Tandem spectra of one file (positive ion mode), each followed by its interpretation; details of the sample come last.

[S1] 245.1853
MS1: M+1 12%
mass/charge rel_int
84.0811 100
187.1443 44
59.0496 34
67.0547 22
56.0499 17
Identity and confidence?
Composition C12H25N2O3+; not identified further. (p = 0.98). Elutes at 862 s. Energy setting: 53.
Assigned peaks: 56.0499 = C3H6N+ | 59.0496 = C3H7O+ | 67.0547 = C5H7+ | 84.0811 = C5H10N+ | 187.1443 = C9H19N2O2+ (C3H6O lost)

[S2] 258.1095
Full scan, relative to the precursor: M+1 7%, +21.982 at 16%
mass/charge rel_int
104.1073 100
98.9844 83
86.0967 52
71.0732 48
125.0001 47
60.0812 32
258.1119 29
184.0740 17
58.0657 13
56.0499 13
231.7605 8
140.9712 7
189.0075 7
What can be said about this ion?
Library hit: Glycero-3-phosphocholine; C8H21NO6P; [M]+; OP(=O)(OCC[N+](C)(C)C)OCC(O)CO. Stereochemistry is not determined. Elutes at 871 s. Energy setting: 53.
Assigned peaks: 56.0499 = C3H6N+ | 58.0657 = C3H8N+ | 60.0812 = C3H10N+ | 86.0967 = C5H12N+ | 98.9844 = H4O4P+ | 104.1073 = C5H14NO+ | 125.0001 = C2H6O4P+ | 184.0740 = C5H15NO4P+ (C3H6O2 lost) | 258.1119 = precursor

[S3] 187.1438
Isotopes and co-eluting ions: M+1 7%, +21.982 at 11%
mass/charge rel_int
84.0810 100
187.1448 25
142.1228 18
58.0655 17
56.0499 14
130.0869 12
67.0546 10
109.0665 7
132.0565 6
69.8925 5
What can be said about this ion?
Composition C9H19N2O2+; not identified further. (p = 1.00). Elutes at 872 s. Energy setting: 53.
Assigned peaks: 56.0499 = C3H6N+ | 58.0655 = C3H8N+ | 67.0546 = C5H7+ | 84.0810 = C5H10N+ | 130.0869 = C6H12NO2+ (C3H7N lost) | 142.1228 = C8H16NO+ (CH3NO lost) | 187.1448 = precursor

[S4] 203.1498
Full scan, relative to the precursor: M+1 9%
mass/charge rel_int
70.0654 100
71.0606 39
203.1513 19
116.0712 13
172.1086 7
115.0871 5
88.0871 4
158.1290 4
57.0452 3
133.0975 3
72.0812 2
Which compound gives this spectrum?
[M+H]+, C8H18N4O2, CN=C(NC)NCCCC(N)C(=O)O, Symmetric dimethylarginine [level 2] The isomer N,N-dimethylarginine (CN(C)C(=N)NCCCC(N)C(=O)O) fits about as well. Elutes at 875 s. Energy setting: 53.
Assigned peaks: 57.0452 = C2H5N2+ | 70.0654 = C4H8N+ | 71.0606 = C3H7N2+ | 72.0812 = C4H10N+ | 88.0871 = C3H10N3+ | 115.0871 = C5H11N2O+ (C3H8N2O lost) | 116.0712 = C5H10NO2+ (C3H9N3 lost) | 133.0975 = C5H13N2O2+ (C3H6N2 lost) | 158.1290 = C7H16N3O+ (CH3NO lost) | 172.1086 = C7H14N3O2+ (CH5N lost) | 203.1513 = precursor

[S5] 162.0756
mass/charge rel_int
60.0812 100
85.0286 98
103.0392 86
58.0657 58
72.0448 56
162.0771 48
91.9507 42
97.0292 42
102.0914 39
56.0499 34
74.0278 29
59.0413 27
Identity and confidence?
Composition C6H12NO4+; not identified further. (p = 1.00). Elutes at 881 s. Energy setting: 53.
Assigned peaks: 56.0499 = C3H6N+ | 58.0657 = C3H8N+ | 60.0812 = C3H10N+ | 72.0448 = C3H6NO+ (C3H6O3 lost) | 85.0286 = C4H5O2+ (C2H7NO2 lost) | 97.0292 = C5H5O2+ (CH7NO2 lost) | 103.0392 = C4H7O3+ (C2H5NO lost) | 162.0771 = precursor
Chance of each structure for C6H11NO4 [M+H]+: 3-aminoadipic acid, NC(CCC(=O)O)CC(=O)O (0.05) | Aminoadipate, NC(CCCC(=O)O)C(=O)O (0.04) | 6-amino-4-hydroxy-6-oxohexanoic acid, NC(=O)CC(O)CCC(=O)O (0.04) | not listed (0.87)

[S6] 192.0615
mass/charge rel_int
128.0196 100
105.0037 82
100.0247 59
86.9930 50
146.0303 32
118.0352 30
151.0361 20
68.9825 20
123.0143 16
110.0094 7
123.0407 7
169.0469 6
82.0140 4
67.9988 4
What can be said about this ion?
Unassigned. Elutes at 895 s. Energy setting: 53.

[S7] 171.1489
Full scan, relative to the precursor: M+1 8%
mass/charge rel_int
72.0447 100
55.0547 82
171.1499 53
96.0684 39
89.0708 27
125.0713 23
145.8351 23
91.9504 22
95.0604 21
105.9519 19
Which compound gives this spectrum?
Likely formula C9H18N2O ([M+H]+, ion C9H19N2O+). (p = 0.93). Elutes at 895 s. Energy setting: 53.
Assigned peaks: 55.0547 = C4H7+ | 72.0447 = C3H6NO+ (C6H13N lost) | 89.0708 = C3H9N2O+ (C6H10 lost) | 171.1499 = precursor
Chance of each structure for C9H18N2O [M+H]+: 3-Cyclohexyl-1,1-dimethylurea, CN(C)C(=O)NC1CCCCC1 (0.31) | N,N,4,4,6-pentamethyl-5,6-dihydro-1,3-oxazin-2-amine, CC1CC(C)(C)N=C(N(C)C)O1 (0.05) | not listed (0.64)

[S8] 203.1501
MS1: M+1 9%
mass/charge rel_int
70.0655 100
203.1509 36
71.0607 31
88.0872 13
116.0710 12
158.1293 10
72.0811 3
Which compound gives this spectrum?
C8H18N4O2, seen as [M+H]+; assigned to Symmetric dimethylarginine, CN=C(NC)NCCCC(N)C(=O)O. Class: Carboxylic acids and derivatives. (p = 0.92). Elutes at 898 s. Energy setting: 53.
Assigned peaks: 70.0655 = C4H8N+ | 71.0607 = C3H7N2+ | 88.0872 = C3H10N3+ | 116.0710 = C5H10NO2+ (piece *CCCC(N)C(=O)O) | 158.1293 = C7H16N3O+ (CH3NO lost) | 203.1509 = precursor
Chance of each structure for C8H18N4O2 [M+H]+: Symmetric dimethylarginine, CN=C(NC)NCCCC(N)C(=O)O (0.92) | not listed (0.08)

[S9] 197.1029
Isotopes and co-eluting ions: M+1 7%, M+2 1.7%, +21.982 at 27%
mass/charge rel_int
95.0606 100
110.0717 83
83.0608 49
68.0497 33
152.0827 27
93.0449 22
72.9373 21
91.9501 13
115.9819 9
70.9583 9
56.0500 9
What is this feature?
Likely formula C8H12N4O2 ([M+H]+, ion C8H13N4O2+). (p = 0.89). Elutes at 904 s. Energy setting: 53.
Assigned peaks: 56.0500 = C3H6N+ | 68.0497 = C4H6N+ | 83.0608 = C4H7N2+ | 93.0449 = C5H5N2+ | 95.0606 = C5H7N2+ | 110.0717 = C5H8N3+ (C3H5NO2 lost) | 152.0827 = C7H10N3O+ (CH3NO lost)
Chance of each structure for C8H12N4O2 [M+H]+: 2-acetamido-3-(1H-imidazol-5-yl)propanamide, CC(=O)NC(Cc1cnc[nH]1)C(N)=O (0.43) | N-acetyl-2-amino-3-(1H-imidazol-5-yl)propanamide, CC(=O)NC(=O)C(N)Cc1cnc[nH]1 (0.32) | not listed (0.25)

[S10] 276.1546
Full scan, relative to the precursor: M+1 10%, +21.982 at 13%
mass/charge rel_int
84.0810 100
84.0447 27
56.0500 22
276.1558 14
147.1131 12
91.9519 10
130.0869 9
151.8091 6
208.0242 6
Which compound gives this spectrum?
Likely formula C11H21N3O5 ([M+H]+, ion C11H22N3O5+). (p = 0.99). Elutes at 908 s. Energy setting: 53.
Assigned peaks: 56.0500 = C3H6N+ | 84.0447 = C4H6NO+ | 84.0810 = C5H10N+ | 130.0869 = C6H12NO2+ | 147.1131 = C6H15N2O2+ | 276.1558 = precursor
Chance of each structure for C11H21N3O5 [M+H]+: gamma-Glutamyllysine, NCCCCC(NC(=O)CCC(N)C(=O)O)C(=O)O (0.18) | lysylglutamic acid, NCCCCC(N)C(=O)NC(CCC(=O)O)C(=O)O (0.10) | H-Glu-Lys-OH, NCCCCC(NC(=O)C(N)CCC(=O)O)C(=O)O (0.04) | NC(CCCCNC(=O)CCC(N)C(=O)O)C(=O)O (0.04) | not listed (0.64)

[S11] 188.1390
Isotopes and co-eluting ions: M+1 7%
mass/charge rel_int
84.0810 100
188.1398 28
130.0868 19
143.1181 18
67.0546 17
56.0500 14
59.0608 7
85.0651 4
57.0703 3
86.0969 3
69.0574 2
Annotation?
Level 2: NIL | C8H17N3O2 | [M+H]+ | CC(N)=NCCCCC(N)C(=O)O. Elutes at 914 s. Energy setting: 53.
Assigned peaks: 56.0500 = C3H6N+ | 57.0703 = C4H9+ | 59.0608 = C2H7N2+ | 67.0546 = C5H7+ | 84.0810 = C5H10N+ | 85.0651 = C5H9O+ | 86.0969 = C5H12N+ | 130.0868 = C6H12NO2+ (piece *CCCCC(N)C(=O)O) | 143.1181 = C7H15N2O+ (CH3NO lost) | 188.1398 = precursor

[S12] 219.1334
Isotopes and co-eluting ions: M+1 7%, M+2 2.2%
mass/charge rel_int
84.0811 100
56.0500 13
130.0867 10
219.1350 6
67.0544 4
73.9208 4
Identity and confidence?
Likely formula C9H18N2O4 ([M+H]+, ion C9H19N2O4+). (p = 0.99). Elutes at 915 s. Energy setting: 53.
Assigned peaks: 56.0500 = C3H6N+ | 84.0811 = C5H10N+ | 130.0867 = C6H12NO2+ (C3H7NO2 lost) | 219.1350 = precursor

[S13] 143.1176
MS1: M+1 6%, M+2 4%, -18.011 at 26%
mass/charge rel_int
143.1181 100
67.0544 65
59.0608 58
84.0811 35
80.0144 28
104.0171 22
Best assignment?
Composition C7H15N2O+; not identified further. (p = 0.98). Elutes at 918 s. Energy setting: 53.
Assigned peaks: 59.0608 = C2H7N2+ (C5H8O lost) | 67.0544 = C5H7+ (C2H8N2O lost) | 84.0811 = C5H10N+ (C2H5NO lost) | 143.1181 = precursor

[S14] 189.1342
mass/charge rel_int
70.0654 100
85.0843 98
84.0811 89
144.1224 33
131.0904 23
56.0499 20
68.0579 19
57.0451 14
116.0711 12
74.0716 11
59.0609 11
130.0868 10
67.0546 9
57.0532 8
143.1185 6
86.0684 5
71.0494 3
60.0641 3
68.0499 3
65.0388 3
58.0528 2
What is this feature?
Composition C7H17N4O2+; not identified further. (p = 0.99). Elutes at 921 s. Energy setting: 53.
Assigned peaks: 56.0499 = C3H6N+ | 57.0451 = C2H5N2+ | 59.0609 = C2H7N2+ | 67.0546 = C5H7+ | 70.0654 = C4H8N+ | 84.0811 = C5H10N+ | 116.0711 = C5H10NO2+ (C2H7N3 lost) | 130.0868 = C6H12NO2+ (CH5N3 lost)

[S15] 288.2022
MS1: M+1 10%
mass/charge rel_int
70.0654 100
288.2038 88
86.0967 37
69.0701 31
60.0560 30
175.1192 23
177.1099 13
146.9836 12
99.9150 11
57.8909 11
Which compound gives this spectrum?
Likely formula C12H25N5O3 ([M+H]+, ion C12H26N5O3+). (p = 0.97). Elutes at 931 s. Energy setting: 53.
Assigned peaks: 69.0701 = C5H9+ | 70.0654 = C4H8N+ | 86.0967 = C5H12N+ | 175.1192 = C6H15N4O2+ | 288.2038 = precursor

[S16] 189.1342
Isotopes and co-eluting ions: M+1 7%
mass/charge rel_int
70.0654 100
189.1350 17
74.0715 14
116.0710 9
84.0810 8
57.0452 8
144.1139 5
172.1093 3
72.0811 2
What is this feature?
Likely formula C7H16N4O2 ([M+H]+, ion C7H17N4O2+). (p = 1.00). Elutes at 944 s. Energy setting: 53.
Assigned peaks: 57.0452 = C2H5N2+ | 70.0654 = C4H8N+ | 84.0810 = C5H10N+ | 116.0710 = C5H10NO2+ (C2H7N3 lost) | 144.1139 = C6H14N3O+ (CH3NO lost) | 189.1350 = precursor
Chance of each structure for C7H16N4O2 [M+H]+: N(5)-methyl-arginine, CN(CCCC(N)C(=O)O)C(=N)N (0.11) | not listed (0.89)

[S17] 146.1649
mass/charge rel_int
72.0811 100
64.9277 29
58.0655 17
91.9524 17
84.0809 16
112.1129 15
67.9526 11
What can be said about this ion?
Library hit: spermidine; C7H19N3; [M+H]+; NCCCCNCCCN. Elutes at 945 s. Energy setting: 53.
Assigned peaks: 58.0655 = C3H8N+ (C4H12N2 lost) | 72.0811 = C4H10N+ (piece *CCCCN)

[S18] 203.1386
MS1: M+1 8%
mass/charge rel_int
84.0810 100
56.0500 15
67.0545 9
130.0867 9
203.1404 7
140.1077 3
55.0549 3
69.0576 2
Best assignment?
Likely formula C9H18N2O3 ([M+H]+, ion C9H19N2O3+). (p = 0.93). Elutes at 948 s. Energy setting: 53.
Assigned peaks: 56.0500 = C3H6N+ | 67.0545 = C5H7+ | 84.0810 = C5H10N+ | 130.0867 = C6H12NO2+ (C3H7NO lost) | 203.1404 = precursor

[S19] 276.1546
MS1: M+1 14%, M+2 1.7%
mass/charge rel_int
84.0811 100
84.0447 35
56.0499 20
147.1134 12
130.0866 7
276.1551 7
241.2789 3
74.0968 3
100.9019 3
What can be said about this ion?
Likely formula C11H21N3O5 ([M+H]+, ion C11H22N3O5+). (p = 1.00). Elutes at 954 s. Energy setting: 53.
Assigned peaks: 56.0499 = C3H6N+ | 84.0447 = C4H6NO+ | 84.0811 = C5H10N+ | 130.0866 = C6H12NO2+ | 147.1134 = C6H15N2O2+ | 276.1551 = precursor
Chance of each structure for C11H21N3O5 [M+H]+: gamma-Glutamyllysine, NCCCCC(NC(=O)CCC(N)C(=O)O)C(=O)O (0.22) | lysylglutamic acid, NCCCCC(N)C(=O)NC(CCC(=O)O)C(=O)O (0.10) | H-Glu-Lys-OH, NCCCCC(NC(=O)C(N)CCC(=O)O)C(=O)O (0.04) | NC(CCCCNC(=O)CCC(N)C(=O)O)C(=O)O (0.04) | not listed (0.60)

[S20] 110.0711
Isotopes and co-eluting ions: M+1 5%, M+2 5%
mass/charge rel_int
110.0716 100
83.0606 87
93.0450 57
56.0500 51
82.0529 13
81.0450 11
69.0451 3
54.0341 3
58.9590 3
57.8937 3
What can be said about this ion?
Composition C5H8N3+; not identified further. May be an in-source fragment. (p = 1.00). Elutes at 961 s. Energy setting: 53.
Assigned peaks: 56.0500 = C3H6N+ (C2H2N2 lost) | 81.0450 = C4H5N2+ (CH3N lost) | 83.0606 = C4H7N2+ (HCN lost) | 93.0450 = C5H5N2+ (NH3 lost) | 110.0716 = precursor

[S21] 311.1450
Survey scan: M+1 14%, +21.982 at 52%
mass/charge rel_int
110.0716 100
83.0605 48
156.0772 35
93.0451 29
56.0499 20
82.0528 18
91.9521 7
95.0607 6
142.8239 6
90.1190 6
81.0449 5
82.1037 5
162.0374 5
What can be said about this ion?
Composition C12H19N6O4+; not identified further. (p = 0.96). Elutes at 968 s. Energy setting: 53.
Assigned peaks: 56.0499 = C3H6N+ | 81.0449 = C4H5N2+ | 83.0605 = C4H7N2+ | 93.0451 = C5H5N2+ | 95.0607 = C5H7N2+ | 110.0716 = C5H8N3+ | 156.0772 = C6H10N3O2+
Chance of each structure for C6H9N3O2 [2M+H]+: histidine, NC(Cc1c[nH]cn1)C(=O)O (0.30) | not listed (0.70)

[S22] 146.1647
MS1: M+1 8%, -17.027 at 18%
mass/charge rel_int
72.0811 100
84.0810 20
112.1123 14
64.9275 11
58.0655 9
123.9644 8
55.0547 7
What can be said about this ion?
C7H19N3, seen as [M+H]+. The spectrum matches spermidine, NCCCCNCCCN (MSI level 2). Elutes at 974 s. Energy setting: 53.
Assigned peaks: 55.0547 = C4H7+ (C3H13N3 lost) | 58.0655 = C3H8N+ (C4H12N2 lost) | 72.0811 = C4H10N+ (piece *CCCCN)

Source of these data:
Organism or sample type: Rattus norvegicus
Instrument: Thermo Q Exactive Orbitrap
Preparation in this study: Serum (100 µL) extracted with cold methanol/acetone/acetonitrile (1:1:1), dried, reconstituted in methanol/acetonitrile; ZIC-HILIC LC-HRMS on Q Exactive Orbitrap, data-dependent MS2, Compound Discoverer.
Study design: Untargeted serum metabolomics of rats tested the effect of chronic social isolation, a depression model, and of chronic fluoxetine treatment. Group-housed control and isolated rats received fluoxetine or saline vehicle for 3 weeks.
Run details: material: serum; treatment: vehicle (saline); health: control (group housed); time: 3 weeks treatment
Title: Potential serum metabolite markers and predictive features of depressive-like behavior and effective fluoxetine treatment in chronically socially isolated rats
